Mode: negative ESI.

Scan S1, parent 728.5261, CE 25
168.0429:5[C4H11NO4P-] 253.2181:100[C16H29O2-] 267.2339:90[C17H31O2-] 728.5273:17[C40H75NO8P- precursor]
Assignment: Composition C40H75NO8P-; not identified further. Class: Glycerophospholipids. Eluted at 8.9 min.

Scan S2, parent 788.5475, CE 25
253.2181:100[C16H29O2-] 267.2339:92[C17H31O2-] 728.5271:47[C40H75NO8P-]
Assignment: Level 3: PC 16:1_17:1 | C41H78NO8P | [M+HCOO]-. Chain lengths come from the fragments; sn-positions and double-bond positions are open. Eluted at 8.9 min.

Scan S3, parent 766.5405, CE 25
168.0428:6[C4H11NO4P-] 224.0698:5[C7H15NO5P-] 253.2177:34[C16H29O2-] 277.2182:100[C18H29O2-] 279.2339:43[C18H31O2-] 281.2496:82[C18H33O2-] 305.2496:67[C20H33O2-] 375.2315:13[C19H36O5P-] 506.3287:4 679.4769:4 766.5427:29[C43H77NO8P- precursor]
Assignment: Composition C43H77NO8P-; not identified further. Class: Glycerophospholipids. Eluted at 8.9 min.

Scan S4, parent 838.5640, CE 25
255.2332:10[C16H31O2-] 259.2442:7[C19H31-] 267.2341:42[C17H31O2-] 301.2197:11 303.2341:100[C20H31O2-] 329.2512:11 492.3117:6[C24H47NO7P-] 778.5432:42[C44H77NO8P-]
Assignment: PC 17:1_20:4, C45H80NO8P, [M+HCOO]-; phosphatidylcholine by its class-specific fragments. Eluted at 9.0 min.

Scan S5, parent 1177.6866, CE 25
101.0238:15[C4H5O3-] 112.9849:62[C2F3O2-] 126.8858:14 357.1186:14[C14H20F3O7-] 727.3968:17[C31H61F2O16-] 741.2189:18[C26H40F3N2O19-] 860.6247:16[C48H85F3NO8-] 911.6511:17 1063.6881:100
Assignment: Composition C56H100F3N2O20-; not identified further. Class: Sphingolipids. This ion alone may not settle the call. Eluted at 8.9 min.

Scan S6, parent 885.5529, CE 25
78.9581:7 96.9685:2 152.9954:11[C3H6O5P-] 223.0020:10[C6H8O7P-] 241.0124:37[C6H10O8P-] 259.0229:3[C6H12O9P-] 281.2496:39[C18H33O2-] 297.0387:6[C9H14O9P-] 305.2497:40[C20H33O2-] 417.2430:15[C21H38O6P-] 441.2428:3[C23H38O6P-] 579.2963:12[C27H48O11P-] 597.3083:2 603.2995:3 885.5532:100[C47H82O13P- precursor]
Assignment: phosphatidylinositol; PI 18:1_20:3; C47H83O13P; [M-H]-. Double-bond positions are not determined. Eluted at 8.9 min.

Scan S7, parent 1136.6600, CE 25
89.0237:12 101.0237:11 112.9850:100[C2F3O2-] 113.0237:6 119.0342:6 143.0345:9[C6H7O4-] 161.0452:16[C6H9O5-] 179.0559:19 221.0674:8[C8H13O7-] 243.0486:9 263.0782:5 405.1014:7 536.5063:6 698.5629:11[C37H77FNO9-] 1022.6671:51 1044.6501:21
Assignment: Composition C54H97F3NO20-; not identified further. Class: Sphingolipids. This ion alone may not settle the call. Eluted at 8.9 min.

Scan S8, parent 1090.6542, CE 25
89.0236:54 101.0238:45[C4H5O3-] 113.0236:25 119.0346:19[C4H7O4-] 143.0344:28 155.9656:7 161.0456:36[C6H9O5-] 179.0557:61[C6H11O6-] 221.0679:34[C8H13O7-] 243.0486:51[C8H12NaO7-] 245.0662:8 263.0796:14 405.1005:15 530.4908:7 536.5047:18 668.6080:7 698.5605:29[C40H76NO8-] 702.5372:9 720.5413:10[C40H75NNaO8-] 815.6849:8 1022.6673:100[C52H96NO18-] 1044.6458:38[C52H95NNaO18-]
Assignment: Composition C53H97NNaO20-; not identified further. Class: Sphingolipids. This ion alone may not settle the call. Eluted at 8.9 min.

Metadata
Sample origin: Homo sapiens
Acquired on: ABI Sciex 6600 TripleTOF
Study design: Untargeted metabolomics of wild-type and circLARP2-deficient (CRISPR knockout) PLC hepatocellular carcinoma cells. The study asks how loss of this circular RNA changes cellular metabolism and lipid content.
Genotype: wild type
Material: Cultured cells
Strain: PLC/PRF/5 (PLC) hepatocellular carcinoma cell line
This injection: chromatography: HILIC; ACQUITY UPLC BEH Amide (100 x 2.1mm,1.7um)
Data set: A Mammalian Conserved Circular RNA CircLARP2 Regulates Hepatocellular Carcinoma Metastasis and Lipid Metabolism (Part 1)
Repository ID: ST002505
